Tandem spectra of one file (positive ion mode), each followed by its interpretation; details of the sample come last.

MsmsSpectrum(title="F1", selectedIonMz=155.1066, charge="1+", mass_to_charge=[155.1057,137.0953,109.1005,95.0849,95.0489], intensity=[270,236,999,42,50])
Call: Composition C9H15O2+; not identified further. tR 4.2 min.
Peaks: 155.1057 = C9H15O2+ (precursor); 137.0953 = C9H13O+ loss of H2O; 109.1005 = C8H13+ loss of CH2O2; 95.0849 = C7H11+ loss of C2H4O2; 95.0489 = C6H7O+ loss of C3H8O

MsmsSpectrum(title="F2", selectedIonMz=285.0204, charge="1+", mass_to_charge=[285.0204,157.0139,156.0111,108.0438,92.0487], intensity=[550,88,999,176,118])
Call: C10H9ClN4O2S, seen as [M+H]+; assigned to Sulfachloropyridazine, Nc1ccc(S(=O)(=O)Nc2ccc(Cl)nn2)cc1. Likely class: Benzene and substituted derivatives. tR 2.6 min.
Peaks: 285.0204 = C10H10ClN4O2S+ (precursor); 156.0111 = C6H6NO2S+ (piece *S(=O)(=O)c1ccc(N)cc1); 108.0438 = C6H6NO+; 92.0487 = C6H6N+ (piece *c1ccc(N)cc1)
Possible structures for C10H9ClN4O2S [M+H]+ (probability): Sulfachloropyridazine, Nc1ccc(S(=O)(=O)Nc2ccc(Cl)nn2)cc1, p=91%; Sulfaclozine, Nc1ccc(S(=O)(=O)Nc2cncc(Cl)n2)cc1, p=4%; not listed, p=5%

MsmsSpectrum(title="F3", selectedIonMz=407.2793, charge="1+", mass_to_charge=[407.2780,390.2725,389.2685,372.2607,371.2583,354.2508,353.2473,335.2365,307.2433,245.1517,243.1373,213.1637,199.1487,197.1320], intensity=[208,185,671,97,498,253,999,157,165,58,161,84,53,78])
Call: Composition C24H39O5+; not identified further. Likely class: Steroids and steroid derivatives. tR 4.2 min.
Peaks: 407.2780 = C24H39O5+ (precursor); 389.2685 = C24H37O4+ loss of H2O; 371.2583 = C24H35O3+ loss of 2 H2O; 353.2473 = C24H33O2+ loss of 3 H2O; 335.2365 = C24H31O+ loss of H8O4; 213.1637 = C16H21+; 199.1487 = C15H19+; 197.1320 = C15H17+

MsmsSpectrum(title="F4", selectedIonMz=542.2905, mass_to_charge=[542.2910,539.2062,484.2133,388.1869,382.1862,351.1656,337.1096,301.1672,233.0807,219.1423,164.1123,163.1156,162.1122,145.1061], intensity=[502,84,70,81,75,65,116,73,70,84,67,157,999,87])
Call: No confident match or formula. tR 4.4 min.

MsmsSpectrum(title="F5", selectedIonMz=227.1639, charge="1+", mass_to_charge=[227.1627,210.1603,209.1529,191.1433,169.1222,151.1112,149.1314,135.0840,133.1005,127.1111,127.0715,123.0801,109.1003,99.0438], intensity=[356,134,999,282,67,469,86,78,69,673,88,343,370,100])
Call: Ion C13H23O3+, likely [M+H]+ of C13H22O3; structure open. tR 2.8 min.
Peaks: 227.1627 = C13H23O3+ (precursor); 209.1529 = C13H21O2+ loss of H2O; 191.1433 = C13H19O+ loss of 2 H2O; 169.1222 = C10H17O2+ loss of C3H6O; 151.1112 = C10H15O+ loss of C3H8O2; 149.1314 = C11H17+ loss of C2H6O3; 133.1005 = C10H13+ loss of C3H10O3; 127.1111 = C8H15O+; 123.0801 = C8H11O+; 109.1003 = C8H13+; 99.0438 = C5H7O2+
Possible structures for C13H22O3 [M+H]+ (probability): 6,6-dimethyl-2,5,10-undecanetrione, CC(=O)CCCC(C)(C)C(=O)CCC(C)=O, p=19%; not listed, p=81%

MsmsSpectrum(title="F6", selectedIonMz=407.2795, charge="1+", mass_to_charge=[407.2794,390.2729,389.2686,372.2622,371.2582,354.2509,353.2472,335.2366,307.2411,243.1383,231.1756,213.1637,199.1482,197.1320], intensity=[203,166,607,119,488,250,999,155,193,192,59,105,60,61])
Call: Level 3: C24H38O5 | [M+H]+ | 3-alpha-7-beta-12-keto or isomer | CC(CCC(=O)O)C1CCC2C3C(O)CC4CC(O)CCC4(C)C3CC(=O)C12C. Belongs to Lipids and lipid-like molecules > Steroids and steroid derivatives. tR 4.2 min.
Peaks: 407.2794 = C24H39O5+ (precursor); 389.2686 = C24H37O4+ loss of H2O; 371.2582 = C24H35O3+ loss of 2 H2O; 353.2472 = C24H33O2+ loss of 3 H2O; 335.2366 = C24H31O+ loss of H8O4; 307.2411 = C23H31+; 213.1637 = C16H21+; 199.1482 = C15H19+; 197.1320 = C15H17+

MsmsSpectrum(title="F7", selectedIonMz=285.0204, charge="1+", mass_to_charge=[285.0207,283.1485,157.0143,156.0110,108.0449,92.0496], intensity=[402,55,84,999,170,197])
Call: C10H9ClN4O2S, seen as [M+H]+; assigned to Sulfachloropyridazine, Nc1ccc(S(=O)(=O)Nc2ccc(Cl)nn2)cc1. Likely class: Benzene and substituted derivatives. tR 2.5 min.
Peaks: 285.0207 = C10H10ClN4O2S+ (precursor); 156.0110 = C6H6NO2S+ (piece *S(=O)(=O)c1ccc(N)cc1); 108.0449 = C6H6NO+; 92.0496 = C6H6N+ (piece *c1ccc(N)cc1)
Possible structures for C10H9ClN4O2S [M+H]+ (probability): Sulfachloropyridazine, Nc1ccc(S(=O)(=O)Nc2ccc(Cl)nn2)cc1, p=90%; Sulfaclozine, Nc1ccc(S(=O)(=O)Nc2cncc(Cl)n2)cc1, p=4%; not listed, p=6%

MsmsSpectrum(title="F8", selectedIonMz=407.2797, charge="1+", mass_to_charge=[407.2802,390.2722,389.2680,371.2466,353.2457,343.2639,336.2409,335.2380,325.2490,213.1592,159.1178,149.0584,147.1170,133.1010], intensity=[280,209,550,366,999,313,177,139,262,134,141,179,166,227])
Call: Composition C24H39O5+; not identified further. Likely class: Steroids and steroid derivatives. tR 3.6 min.
Peaks: 407.2802 = C24H39O5+ (precursor); 389.2680 = C24H37O4+ loss of H2O; 353.2457 = C24H33O2+ loss of 3 H2O; 343.2639 = C23H35O2+ loss of CH2O2 + H2O; 147.1170 = C11H15+; 133.1010 = C10H13+
Possible structures for C24H38O5 [M+H]+ (probability): CC1CC(=O)C(C)(CCC(=O)O)C2CCC3(C)C(C(C)CCC(=O)O)CCC3C12, p=5%; 3alpha,9alpha-Dihydroxy-11-oxo-5beta-cholan-24-oic Acid, CC(CCC(=O)O)C1CCC2C3CCC4CC(O)CCC4(C)C3(O)C(=O)CC12C, p=3%; CC(CCC(=O)O)C1CCC2C(CC=O)C(C3(C)CCC(O)CC3=O)CCC12C, p=3%; not listed, p=89%

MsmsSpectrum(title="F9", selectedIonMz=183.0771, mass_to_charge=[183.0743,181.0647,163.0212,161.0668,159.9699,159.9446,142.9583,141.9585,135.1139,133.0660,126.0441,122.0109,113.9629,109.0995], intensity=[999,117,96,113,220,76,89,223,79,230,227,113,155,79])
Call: No annotation. tR 2.1 min.

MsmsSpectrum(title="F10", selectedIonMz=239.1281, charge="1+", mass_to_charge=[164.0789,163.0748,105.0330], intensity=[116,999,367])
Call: Ion C13H19O4+, likely [M+H]+ of C13H18O4; structure open. Likely class: Benzene and substituted derivatives. tR 3.9 min.
Peaks: 163.0748 = C10H11O2+ loss of C3H8O2; 105.0330 = C7H5O+
Possible structures for C13H18O4 [M+H]+ (probability): 1-(2-hydroxypropoxy)propan-2-yl benzoate, CC(O)COCC(C)OC(=O)c1ccccc1, p=30%; 3-(3-hydroxypropoxy)propyl benzoate, O=C(OCCCOCCCO)c1ccccc1, p=12%; 2-(2-hydroxypropoxy)propyl benzoate, CC(O)COC(C)COC(=O)c1ccccc1, p=6%; 1-(1-hydroxypropan-2-yloxy)propan-2-yl benzoate, CC(CO)OCC(C)OC(=O)c1ccccc1, p=6%; 2-(1-hydroxypropan-2-yloxy)propyl benzoate, CC(CO)OC(C)COC(=O)c1ccccc1, p=3%; not listed, p=43%

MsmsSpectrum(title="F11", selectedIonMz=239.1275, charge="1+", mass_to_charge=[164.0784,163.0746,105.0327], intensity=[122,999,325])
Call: Ion C13H19O4+, likely [M+H]+ of C13H18O4; structure open. Likely class: Benzene and substituted derivatives. tR 3.8 min.
Peaks: 163.0746 = C10H11O2+ loss of C3H8O2; 105.0327 = C7H5O+
Possible structures for C13H18O4 [M+H]+ (probability): 1-(2-hydroxypropoxy)propan-2-yl benzoate, CC(O)COCC(C)OC(=O)c1ccccc1, p=30%; 3-(3-hydroxypropoxy)propyl benzoate, O=C(OCCCOCCCO)c1ccccc1, p=12%; 2-(2-hydroxypropoxy)propyl benzoate, CC(O)COC(C)COC(=O)c1ccccc1, p=6%; 1-(1-hydroxypropan-2-yloxy)propan-2-yl benzoate, CC(CO)OCC(C)OC(=O)c1ccccc1, p=6%; 2-(1-hydroxypropan-2-yloxy)propyl benzoate, CC(CO)OC(C)COC(=O)c1ccccc1, p=3%; not listed, p=43%

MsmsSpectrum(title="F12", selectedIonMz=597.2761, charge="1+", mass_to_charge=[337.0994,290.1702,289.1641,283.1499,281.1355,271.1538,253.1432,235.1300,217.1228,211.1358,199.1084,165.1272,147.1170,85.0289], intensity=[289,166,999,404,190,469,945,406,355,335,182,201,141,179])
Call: Ion C26H45O15+, likely [M+H]+ of C26H44O15; structure open. tR 2.7 min.
Peaks: 289.1641 = C14H25O6+; 271.1538 = C14H23O5+; 253.1432 = C14H21O4+; 217.1228 = C14H17O2+; 165.1272 = C11H17O+; 147.1170 = C11H15+; 85.0289 = C4H5O2+

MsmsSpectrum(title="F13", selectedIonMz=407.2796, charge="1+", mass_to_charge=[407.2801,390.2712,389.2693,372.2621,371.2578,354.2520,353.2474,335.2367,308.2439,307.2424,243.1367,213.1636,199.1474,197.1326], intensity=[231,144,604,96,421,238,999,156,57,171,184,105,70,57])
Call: Formula C24H38O5, ion [M+H]+. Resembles 3-alpha-7-beta-12-keto (C1(C(C)CCC(=O)O)CCC2C3C(O)CC4CC(O)CCC4(C)C3CC(=O)C12C) but not peak for peak; possibly an isomer. tR 4.2 min.
Peaks: 407.2801 = C24H39O5+ (precursor); 389.2693 = C24H37O4+ loss of H2O; 371.2578 = C24H35O3+ loss of 2 H2O; 353.2474 = C24H33O2+ loss of 3 H2O; 335.2367 = C24H31O+ loss of H8O4; 307.2424 = C23H31+; 213.1636 = C16H21+; 199.1474 = C15H19+; 197.1326 = C15H17+

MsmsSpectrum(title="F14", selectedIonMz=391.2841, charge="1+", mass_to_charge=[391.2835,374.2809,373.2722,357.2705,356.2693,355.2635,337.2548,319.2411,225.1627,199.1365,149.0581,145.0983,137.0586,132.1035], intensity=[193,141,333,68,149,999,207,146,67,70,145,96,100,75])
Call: Composition C24H39O4+; not identified further. Likely class: Steroids and steroid derivatives. tR 3.4 min.
Peaks: 391.2835 = C24H39O4+ (precursor); 374.2809 = C24H38O3+•; 373.2722 = C24H37O3+ loss of H2O; 355.2635 = C24H35O2+ loss of 2 H2O; 319.2411 = C24H31+ loss of H8O4; 137.0586 = C8H9O2+
Possible structures (probability): 3a,7k-chenodeoxy-cholic-acid, CC(CCC(=O)O)C1CCC2C3C(=O)CC4CC(O)CCC4(C)C3CCC12C as [M+H]+, p=5%; 3beta-Hydroxy-11-oxo-5beta-cholan-24-oic Acid, CC(CCC(=O)O)C1CCC2C3CCC4CC(O)CCC4(C)C3C(=O)CC12C as [M+H]+, p=4%; 12alpha-hydroxy-3-oxo-5beta-cholan-24-oate, CC(CCC(=O)O)C1CCC2C3CCC4CC(=O)CCC4(C)C3CC(O)C12C as [M+H]+, p=4%; Muricholic acid, CC(CCC(=O)O)C1CCC2C3C(O)C(O)C4CC(O)CCC4(C)C3CCC12C as [M+H-H2O]+, p=3%; not listed, p=84%

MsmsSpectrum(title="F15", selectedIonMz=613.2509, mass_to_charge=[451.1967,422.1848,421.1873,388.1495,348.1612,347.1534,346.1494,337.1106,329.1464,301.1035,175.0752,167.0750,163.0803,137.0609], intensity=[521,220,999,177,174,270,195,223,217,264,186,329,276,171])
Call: Unknown. tR 2.5 min.

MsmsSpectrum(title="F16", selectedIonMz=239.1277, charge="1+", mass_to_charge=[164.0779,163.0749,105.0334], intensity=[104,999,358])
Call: Ion C13H19O4+, likely [M+H]+ of C13H18O4; structure open. Likely class: Benzene and substituted derivatives. tR 3.9 min.
Peaks: 163.0749 = C10H11O2+ loss of C3H8O2; 105.0334 = C7H5O+
Possible structures for C13H18O4 [M+H]+ (probability): 1-(2-hydroxypropoxy)propan-2-yl benzoate, CC(O)COCC(C)OC(=O)c1ccccc1, p=19%; 1-(1-hydroxypropan-2-yloxy)propan-2-yl benzoate, CC(CO)OCC(C)OC(=O)c1ccccc1, p=9%; 2-(2-hydroxypropoxy)propyl benzoate, CC(O)COC(C)COC(=O)c1ccccc1, p=8%; 3-(3-hydroxypropoxy)propyl benzoate, O=C(OCCCOCCCO)c1ccccc1, p=6%; 2-(1-hydroxypropan-2-yloxy)propyl benzoate, CC(CO)OC(C)COC(=O)c1ccccc1, p=4%; not listed, p=54%

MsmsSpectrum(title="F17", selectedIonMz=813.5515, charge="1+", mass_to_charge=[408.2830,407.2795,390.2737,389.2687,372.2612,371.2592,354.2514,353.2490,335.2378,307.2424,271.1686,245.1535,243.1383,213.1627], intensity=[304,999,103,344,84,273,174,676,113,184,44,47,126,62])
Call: Composition C48H77O10+; not identified further. Likely class: Steroids and steroid derivatives. tR 4.2 min.
Peaks: 407.2795 = C24H39O5+; 389.2687 = C24H37O4+; 335.2378 = C24H31O+; 307.2424 = C23H31+; 271.1686 = C18H23O2+; 245.1535 = C16H21O2+; 243.1383 = C16H19O2+; 213.1627 = C16H21+

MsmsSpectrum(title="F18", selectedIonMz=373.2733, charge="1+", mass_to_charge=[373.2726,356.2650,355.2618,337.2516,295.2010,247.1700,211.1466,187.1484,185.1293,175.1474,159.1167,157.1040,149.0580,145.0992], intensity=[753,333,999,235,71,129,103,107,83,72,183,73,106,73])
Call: Composition C24H37O3+; not identified further. Likely class: Steroids and steroid derivatives. tR 3.6 min.
Peaks: 373.2726 = C24H37O3+ (precursor); 355.2618 = C24H35O2+ loss of H2O; 337.2516 = C24H33O+ loss of 2 H2O; 187.1484 = C14H19+; 175.1474 = C13H19+; 159.1167 = C12H15+

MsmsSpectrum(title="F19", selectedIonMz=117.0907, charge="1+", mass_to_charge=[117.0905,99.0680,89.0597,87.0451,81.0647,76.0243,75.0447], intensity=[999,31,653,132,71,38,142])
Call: Ion C6H13O2+, likely [M+H]+ of C6H12O2; structure open. Likely class: Fatty Acyls. tR 3.3 min.
Peaks: 117.0905 = C6H13O2+ (precursor); 89.0597 = C4H9O2+ loss of C2H4; 75.0447 = C3H7O2+ loss of C3H6
Possible structures for C6H12O2 [M+H]+ (probability): hexanoate, CCCCCC(=O)O, p=37%; 4-Methylvaleric acid, CC(C)CCC(=O)O, p=7%; 2-Methylvaleric Acid, CCCC(C)C(=O)O, p=4%; 2,2-dimethylbutyric acid, CCC(C)(C)C(=O)O, p=3%; 2-ethylbutyric acid, CCC(CC)C(=O)O, p=3%; not listed, p=46%

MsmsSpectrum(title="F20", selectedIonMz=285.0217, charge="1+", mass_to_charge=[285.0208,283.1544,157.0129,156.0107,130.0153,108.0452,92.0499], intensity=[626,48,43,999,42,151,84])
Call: Putatively Sulfachloropyridazine (C10H9ClN4O2S, [M+H]+): c1cc(N)ccc1S(=O)(=O)Nc1ccc(Cl)nn1 Alternative with the same formula: Sulfaclozine (Nc1ccc(S(=O)(=O)Nc2cncc(Cl)n2)cc1). tR 2.6 min.
Peaks: 285.0208 = C10H10ClN4O2S+ (precursor); 156.0107 = C6H6NO2S+; 108.0452 = C6H6NO+; 92.0499 = C6H6N+

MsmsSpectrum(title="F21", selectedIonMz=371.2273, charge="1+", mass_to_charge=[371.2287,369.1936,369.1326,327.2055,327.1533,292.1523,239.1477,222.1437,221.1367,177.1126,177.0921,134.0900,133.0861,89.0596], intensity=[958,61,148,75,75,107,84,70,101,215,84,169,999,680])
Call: Composition C16H35O9+; not identified further. tR 2.3 min.
Peaks: 371.2287 = C16H35O9+ (precursor); 239.1477 = C10H23O6+; 177.1126 = C8H17O4+; 133.0861 = C6H13O3+; 89.0596 = C4H9O2+

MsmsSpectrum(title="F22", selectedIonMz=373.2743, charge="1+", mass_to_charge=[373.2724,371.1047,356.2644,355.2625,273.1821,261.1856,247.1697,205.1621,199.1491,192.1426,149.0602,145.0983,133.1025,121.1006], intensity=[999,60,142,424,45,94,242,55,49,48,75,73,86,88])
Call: Composition C24H37O3+; not identified further. Likely class: Steroids and steroid derivatives. tR 3.7 min.
Peaks: 373.2724 = C24H37O3+ (precursor); 355.2625 = C24H35O2+ loss of H2O; 261.1856 = C17H25O2+; 247.1697 = C16H23O2+; 149.0602 = C9H9O2+; 121.1006 = C9H13+

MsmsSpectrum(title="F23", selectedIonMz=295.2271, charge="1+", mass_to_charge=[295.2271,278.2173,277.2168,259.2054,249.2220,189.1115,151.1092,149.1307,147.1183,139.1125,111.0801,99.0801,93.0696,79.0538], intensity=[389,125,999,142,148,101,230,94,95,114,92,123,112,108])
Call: Composition C18H31O3+; not identified further. tR 4.0 min.
Peaks: 295.2271 = C18H31O3+ (precursor); 277.2168 = C18H29O2+ loss of H2O; 259.2054 = C18H27O+ loss of 2 H2O; 139.1125 = C9H15O+; 111.0801 = C7H11O+; 99.0801 = C6H11O+; 93.0696 = C7H9+; 79.0538 = C6H7+

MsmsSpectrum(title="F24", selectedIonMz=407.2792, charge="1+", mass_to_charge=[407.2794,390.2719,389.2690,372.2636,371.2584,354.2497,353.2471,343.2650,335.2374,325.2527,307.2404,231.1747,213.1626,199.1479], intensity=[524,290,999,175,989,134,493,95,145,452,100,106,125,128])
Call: Tentative: 3-alpha-7-beta-12-keto (C24H38O5, [M+H]+), CC(CCC(=O)O)C1CCC2C3C(O)CC4CC(O)CCC4(C)C3CC(=O)C12C, or a close isomer. tR 3.9 min.
Peaks: 407.2794 = C24H39O5+ (precursor); 389.2690 = C24H37O4+ loss of H2O; 371.2584 = C24H35O3+ loss of 2 H2O; 353.2471 = C24H33O2+ loss of 3 H2O; 335.2374 = C24H31O+ loss of H8O4; 325.2527 = C23H33O+ loss of CH6O4; 307.2404 = C23H31+; 231.1747 = C16H23O+; 213.1626 = C16H21+; 199.1479 = C15H19+

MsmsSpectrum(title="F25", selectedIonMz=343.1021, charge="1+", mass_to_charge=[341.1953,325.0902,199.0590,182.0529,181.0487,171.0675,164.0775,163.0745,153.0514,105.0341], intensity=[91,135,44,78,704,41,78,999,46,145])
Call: Composition C15H19O9+; not identified further. tR 2.7 min.
Peaks: 325.0902 = C15H17O8+ loss of H2O; 199.0590 = C9H11O5+; 181.0487 = C9H9O4+; 163.0745 = C10H11O2+; 105.0341 = C7H5O+

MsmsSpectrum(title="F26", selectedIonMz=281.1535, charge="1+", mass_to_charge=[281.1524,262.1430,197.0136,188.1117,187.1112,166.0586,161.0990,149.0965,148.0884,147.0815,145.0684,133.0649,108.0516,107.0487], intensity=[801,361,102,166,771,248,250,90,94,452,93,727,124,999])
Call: Composition C19H21O2+; not identified further. tR 3.3 min.
Peaks: 281.1524 = C19H21O2+ (precursor); 187.1112 = C13H15O+ loss of C6H6O; 149.0965 = C10H13O+; 133.0649 = C9H9O+; 107.0487 = C7H7O+

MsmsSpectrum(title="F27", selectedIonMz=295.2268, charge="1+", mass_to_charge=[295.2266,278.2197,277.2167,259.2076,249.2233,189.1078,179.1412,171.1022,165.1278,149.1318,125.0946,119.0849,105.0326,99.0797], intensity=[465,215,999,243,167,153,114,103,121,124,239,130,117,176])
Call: Composition C18H31O3+; not identified further. tR 4.0 min.
Peaks: 295.2266 = C18H31O3+ (precursor); 277.2167 = C18H29O2+ loss of H2O; 171.1022 = C9H15O3+; 165.1278 = C11H17O+; 149.1318 = C11H17+; 119.0849 = C9H11+; 105.0326 = C7H5O+; 99.0797 = C6H11O+

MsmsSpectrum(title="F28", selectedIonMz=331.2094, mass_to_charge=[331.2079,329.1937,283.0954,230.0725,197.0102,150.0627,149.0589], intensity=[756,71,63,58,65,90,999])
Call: Unknown. tR 3.2 min.

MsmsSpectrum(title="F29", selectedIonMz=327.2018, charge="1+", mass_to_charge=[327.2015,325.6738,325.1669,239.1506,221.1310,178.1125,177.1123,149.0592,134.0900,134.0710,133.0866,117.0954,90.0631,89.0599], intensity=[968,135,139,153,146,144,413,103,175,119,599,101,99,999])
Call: C14H30O8, seen as [M+H]+; assigned to heptaethylene glycol, OCCOCCOCCOCCOCCOCCOCCO. Likely class: Organooxygen compounds. tR 2.1 min.
Peaks: 327.2015 = C14H31O8+ (precursor); 177.1123 = C8H17O4+ (piece *CCOCCOCCOCCO); 149.0592 = C9H9O2+; 133.0866 = C6H13O3+ (piece *CCOCCOCCO); 89.0599 = C4H9O2+ (piece *CCOCCO)
Possible structures for C14H30O8 [M+H]+ (probability): heptaethylene glycol, OCCOCCOCCOCCOCCOCCOCCO, p=100%; not listed, p=0%

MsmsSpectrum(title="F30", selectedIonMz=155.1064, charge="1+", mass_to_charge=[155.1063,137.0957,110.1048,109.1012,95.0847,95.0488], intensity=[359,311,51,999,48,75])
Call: Composition C9H15O2+; not identified further. tR 4.2 min.
Peaks: 155.1063 = C9H15O2+ (precursor); 137.0957 = C9H13O+ loss of H2O; 109.1012 = C8H13+ loss of CH2O2; 95.0847 = C7H11+ loss of C2H4O2; 95.0488 = C6H7O+ loss of C3H8O

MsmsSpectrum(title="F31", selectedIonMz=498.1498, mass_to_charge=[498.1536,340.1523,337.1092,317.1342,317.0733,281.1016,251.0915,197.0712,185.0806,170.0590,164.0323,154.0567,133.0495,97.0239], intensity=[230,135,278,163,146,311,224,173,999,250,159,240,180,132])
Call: Unassigned. tR 2.1 min.

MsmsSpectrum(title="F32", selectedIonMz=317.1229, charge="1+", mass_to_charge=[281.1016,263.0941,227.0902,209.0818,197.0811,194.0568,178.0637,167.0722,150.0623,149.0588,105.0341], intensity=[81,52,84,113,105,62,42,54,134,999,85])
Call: Composition C14H21O8+; not identified further. May be an in-source fragment. tR 2.0 min.
Peaks: 281.1016 = C14H17O6+ loss of 2 H2O; 227.0902 = C11H15O5+ loss of C3H6O3; 197.0811 = C10H13O4+; 149.0588 = C9H9O2+; 105.0341 = C7H5O+

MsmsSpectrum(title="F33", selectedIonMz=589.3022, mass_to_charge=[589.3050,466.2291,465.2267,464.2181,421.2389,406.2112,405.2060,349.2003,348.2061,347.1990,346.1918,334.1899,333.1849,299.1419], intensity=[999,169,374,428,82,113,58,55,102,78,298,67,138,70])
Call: No confident match or formula. tR 3.9 min.

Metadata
Source: Homo sapiens
Mass spectrometer: maXis
Study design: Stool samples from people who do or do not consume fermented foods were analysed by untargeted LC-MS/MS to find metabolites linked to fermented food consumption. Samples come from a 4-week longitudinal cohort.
Sample: material: feces
Dataset: Danone fermentation study
MassIVE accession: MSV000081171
